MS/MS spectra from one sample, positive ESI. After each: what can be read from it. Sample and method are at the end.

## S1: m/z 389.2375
70.0670	4
72.0818	6	C4H10N+
84.0820	13
86.0970	100	C5H12N+
87.1004	5
102.0587	5
110.0722	26	C5H8N3+
116.0717	9	C5H10NO2+
120.0832	12
129.1014	53	C6H13N2O+
130.1040	4
136.0755	12	C8H10NO+
143.0868	6
143.1179	89	C7H15N2O+
157.1376	4
171.1122	21	C8H15N2O2+
175.1077	4	C7H15N2O3+
180.1174	4
183.1111	5
185.1656	25	C10H21N2O+
199.1784	4
200.1378	3
201.1224	10	C9H17N2O3+
209.1363	5
213.1577	11
219.1332	17	C9H19N2O4+
226.1188	5	C10H16N3O3+
226.1589	4	C16H20N+
230.1312	4
237.1320	5
241.0377	4
274.1283	4
301.1317	4
Interpretation: Likely formula C17H32N4O6 ([M+H]+, ion C17H33N4O6+). Likely class: Polypeptides. Estimated probability 0.97. tR 3.1 min.

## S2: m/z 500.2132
84.0821	5
86.0977	7
110.0712	7
120.0807	100	C8H10N+
121.0842	8
129.1025	27
133.0611	9	C4H9N2O3+
136.0757	66	C8H10NO+
137.0793	6
148.0714	5	C4H10N3O3+
155.1135	3
159.0850	4
171.1113	3
173.1297	10
174.1301	3
177.1019	41	C10H13N2O+
178.1061	4
183.1133	5
193.0977	8	C10H13N2O2+
197.1271	5
201.1219	4
204.0727	4
205.0969	26	C11H13N2O2+
206.1008	4
221.0923	20	C11H13N2O3+
222.0852	3
226.1177	5
262.1162	3
280.1292	18	C13H18N3O4+
281.1346	4
290.1122	4
319.1407	7	C15H19N4O4+
337.1518	3	C15H21N4O5+
Interpretation: [M+H]+ of C24H29N5O7. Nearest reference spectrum Historphin, NC(Cc1ccc(O)cc1)C(=O)NCC(=O)NC(Cc1ccccc1)C(=O)NCC(=O)NCC(=O)O; the fit is partial, so an isomer is as likely. Belongs to Polypeptides. tR 3.3 min.

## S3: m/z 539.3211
84.0807	2	C5H10N+
86.0976	2
110.0711	3	C5H8N3+
112.1121	11	C7H14N+
129.1037	6
129.1385	31	C7H17N2+
130.1407	3
147.0437	43	C9H7O2+
148.0470	5
151.0747	9	C9H11O2+
152.0746	2
155.1175	11	C8H15N2O+
191.0698	45	C11H11O3+
192.0729	4
204.1003	8
214.1914	5	C11H24N3O+
229.2015	8	C11H25N4O+
247.1431	10	C14H19N2O2+
248.1287	23	C14H18NO3+
249.1317	4
275.1745	10	C16H23N2O2+
276.1779	2
301.1525	3	C12H21N4O5+
319.2011	28	C18H27N2O3+
320.2053	7
349.2564	3
358.2104	2	C20H28N3O3+
360.2279	6	C20H30N3O3+
375.2385	24	C20H31N4O3+
376.2411	7
393.2849	22	C21H37N4O3+
394.2885	5
465.2351	5
466.2384	2
522.2952	3	C30H40N3O5+ loss of NH3
539.3220	100	C30H43N4O5+ (precursor)
Interpretation: Likely formula C30H42N4O5 ([M+H]+, ion C30H43N4O5+). Estimated probability 0.99. tR 3.5 min.
Candidates for C30H42N4O5 [M+H]+, with the chance of each: COc1ccc(C=CC(=O)N2CCCCNCCCNC(c3ccc(O)cc3)CC(=O)NCCC2)cc1OC (in silico) 0.13; none of these 0.87

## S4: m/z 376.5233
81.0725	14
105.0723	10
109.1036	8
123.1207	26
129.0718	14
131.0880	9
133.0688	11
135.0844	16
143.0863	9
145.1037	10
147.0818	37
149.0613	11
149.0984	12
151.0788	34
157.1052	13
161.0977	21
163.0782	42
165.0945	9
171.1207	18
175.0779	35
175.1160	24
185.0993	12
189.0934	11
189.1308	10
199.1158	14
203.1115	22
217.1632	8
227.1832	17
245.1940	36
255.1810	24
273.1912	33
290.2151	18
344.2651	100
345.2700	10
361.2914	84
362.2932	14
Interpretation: No annotation. tR 5.4 min.

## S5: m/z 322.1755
72.0815	14	C4H10N+
84.0776	4
110.0701	5
120.0808	81	C8H10N+
121.0840	6
129.1019	100	C6H13N2O+
130.1055	9
131.0514	4
149.0599	5	C9H9O2+
157.0948	4
166.0862	19	C9H12NO2+
226.1104	3
Interpretation: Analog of Valylphenylalanine (CC(C)C(N)C(=O)NC(Cc1ccccc1)C(=O)O); mass difference +57.0215, +C2H3NO. So [M+H]+ of C16H23N3O4. Treat the relationship as a lead only. tR 3.3 min.

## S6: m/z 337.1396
118.0636	10
129.0726	7
129.1015	21
130.0661	24	C9H8N+
132.0809	17	C9H10N+
136.0701	5
142.0498	26	C6H8NO3+
143.0714	6	C7H11O3+
144.0810	37	C10H10N+
146.0603	100	C9H8NO+
147.0645	12
156.0821	25
159.0963	8
160.0645	6
168.0820	16
169.0827	9
170.0600	10	C11H8NO+
172.0750	9	C11H10NO+
183.0936	25
184.0761	6	C12H10NO+
188.0712	85	C11H10NO2+
189.0749	16
210.0920	6	C14H12NO+
212.0691	6
213.0965	6
214.0895	10
228.0969	7
229.0978	21	C13H13N2O2+
230.0819	11	C13H12NO3+
244.9504	7
246.1154	6
271.1059	7
273.1263	10
301.1185	8
302.1014	15	C16H16NO5+ loss of H2O + NH3
319.1293	7
Interpretation: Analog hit: 1-beta-D-Glucopyranosyl-L-tryptophan | NC(Cc1cn(C2OC(CO)C(O)C(O)C2O)c2ccccc12)C(=O)O | [M+H]+ | delta -30.0106 | -CH2O. That gives C16H20N2O6 ([M+H]+). The scaffold is a hypothesis. tR 1.2 min.

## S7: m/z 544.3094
86.0973	37	C5H12N+
101.0717	6	C4H9N2O+
115.0510	10	C4H7N2O2+
130.0503	21	C5H8NO3+
143.1182	85	C7H15N2O+
144.1208	9
147.0764	100	C5H11N2O3+
148.0771	5
170.0445	11	C7H8NO4+
171.1129	98	C8H15N2O2+
172.1166	10
183.1131	5	C9H15N2O2+
185.1666	8
186.0868	10	C7H12N3O3+
187.0713	29	C7H11N2O4+
204.0978	82	C7H14N3O4+
205.0995	9
228.1343	19	C10H18N3O3+
243.1081	7
244.0933	14
245.1604	5	C10H21N4O3+
257.1607	5	C11H21N4O3+
261.1196	95	C9H17N4O5+
262.1232	9
284.1978	14	C14H26N3O3+
285.1560	9
298.1765	5
299.1723	10	C13H23N4O4+
329.1806	5
341.2181	14
357.1758	4	C15H25N4O6+
370.2444	4
374.2027	85	C15H28N5O6+
375.2054	14
398.2401	10	C18H32N5O5+
544.3077	21	C23H42N7O8+ (precursor)
Interpretation: Likely formula C23H41N7O8 ([M+H]+, ion C23H42N7O8+). Estimated probability 1.00. tR 1.5 min.

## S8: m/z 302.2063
69.0712	5
81.0722	3
86.0974	100	C5H12N+
95.0856	3
99.0448	3
102.0924	23	C5H12NO+
110.0698	4
123.1181	15
129.1032	4
132.1017	32	C6H14NO2+
133.1058	5
143.1170	49	C7H15N2O+
144.1217	3
145.0477	11
159.0616	5
171.1119	7	C8H15N2O2+
189.1244	15	C8H17N2O3+
193.1400	4
202.1087	21	C9H16NO4+
203.1094	5
216.1176	8
231.0526	5
Interpretation: Likely formula C14H27N3O4 ([M+H]+, ion C14H28N3O4+). Estimated probability 0.98. tR 3.5 min.

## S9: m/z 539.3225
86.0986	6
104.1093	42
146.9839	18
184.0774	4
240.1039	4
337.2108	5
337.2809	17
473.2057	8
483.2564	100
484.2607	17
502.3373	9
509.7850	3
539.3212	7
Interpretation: Unknown. tR 6.9 min.

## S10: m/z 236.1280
91.0557	6
103.0547	10	C8H7+
105.0695	3
118.0655	16	C8H8N+
119.0732	100	C8H9N+•
120.0797	23
130.0666	3
131.0860	4	C10H11+
156.0791	3
157.0878	7
172.1123	18	C12H14N+ loss of CH2O2 + H2O
190.1225	53	C12H16NO+ loss of CH2O2
191.1255	6
Interpretation: Likely formula C13H17NO3 ([M+H]+, ion C13H18NO3+). Likely class: Carboxylic acids and derivatives. Estimated probability 0.94. tR 1.1 min.
Candidates for C13H17NO3 [M+H]+, with the chance of each: CC(=O)C(C)NC(Cc1ccccc1)C(=O)O (in silico) 0.19; none of these 0.81

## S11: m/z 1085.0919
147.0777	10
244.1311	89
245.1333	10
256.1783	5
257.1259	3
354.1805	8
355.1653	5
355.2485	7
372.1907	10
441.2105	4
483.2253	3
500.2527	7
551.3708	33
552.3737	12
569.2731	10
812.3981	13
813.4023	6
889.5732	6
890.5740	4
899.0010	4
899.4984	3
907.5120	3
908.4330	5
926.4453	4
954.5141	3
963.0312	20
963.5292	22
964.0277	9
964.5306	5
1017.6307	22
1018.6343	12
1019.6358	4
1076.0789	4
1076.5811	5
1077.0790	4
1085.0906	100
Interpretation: No confident match or formula. tR 3.8 min.

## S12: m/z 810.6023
86.0983	7
146.9825	90	C2H5NaO4P+
164.9870	6
184.0747	97	C12H10NO+
185.0717	4
467.2657	5
549.4866	5
605.5573	28	C42H71NO+•
606.5593	13
607.5708	5
625.5220	4
627.5367	50
628.5433	19
629.5434	6
751.5265	47	C41H77NaO8P+ loss of C3H9N
752.5321	24
753.5546	8
808.6096	5
810.6058	100	C44H86NNaO8P+ (precursor)
Interpretation: Tentative: PC 36:1 (C44H86NO8P, [M+Na]+). Sum composition; the individual chains are not resolved. (phosphatidylcholine). tR 9.2 min.

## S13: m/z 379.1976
72.0826	6
84.0815	8	C5H10N+
86.0983	5
110.0702	7
112.0861	4	C5H10N3+
120.0813	100	C8H10N+
121.0835	8
129.1023	57	C6H13N2O+
130.1052	5
136.0753	4
147.0761	4	C5H11N2O3+
157.0983	9	C7H13N2O2+
175.1088	9	C7H15N2O3+
177.1022	13	C10H13N2O+
205.0972	18	C11H13N2O2+
226.1544	3
Interpretation: Likely formula C18H26N4O5 ([M+H]+, ion C18H27N4O5+). Likely class: Polypeptides. Estimated probability 0.91. tR 3.1 min.
Candidates for C18H26N4O5 [M+H]+, with the chance of each: CC(C)C(NC(=O)CN)C(=O)NCC(=O)NC(Cc1ccccc1)C(=O)O (in silico) 0.21; none of these 0.79

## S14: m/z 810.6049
146.9830	68
157.1222	7	C9H17O2+
184.0746	100	C12H10NO+
337.1078	13
447.2990	10	C25H45NaO3P+
505.3420	12	C28H51NaO4P+
563.3832	11	C31H57NaO5P+
605.5565	24	C42H71NO+•
606.5510	8
607.5563	6
627.5359	43
628.5336	16
727.4827	7
751.5289	59	C41H77NaO8P+ loss of C3H9N
752.5361	25
808.5879	11
810.6024	98	C44H86NNaO8P+ (precursor)
Interpretation: The ion is C44H86NNaO8P+. Likely class: Glycerophospholipids. Estimated probability 0.95. tR 10.3 min.

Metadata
Source given for the study: food metagenome
Instrument: maXis
Study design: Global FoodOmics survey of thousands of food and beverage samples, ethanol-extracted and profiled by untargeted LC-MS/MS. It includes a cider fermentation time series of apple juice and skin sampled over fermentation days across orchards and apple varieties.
Extract: ethanol-water
Material: food
Method: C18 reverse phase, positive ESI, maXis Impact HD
Study: GFOP - Food - Plate1-26;28
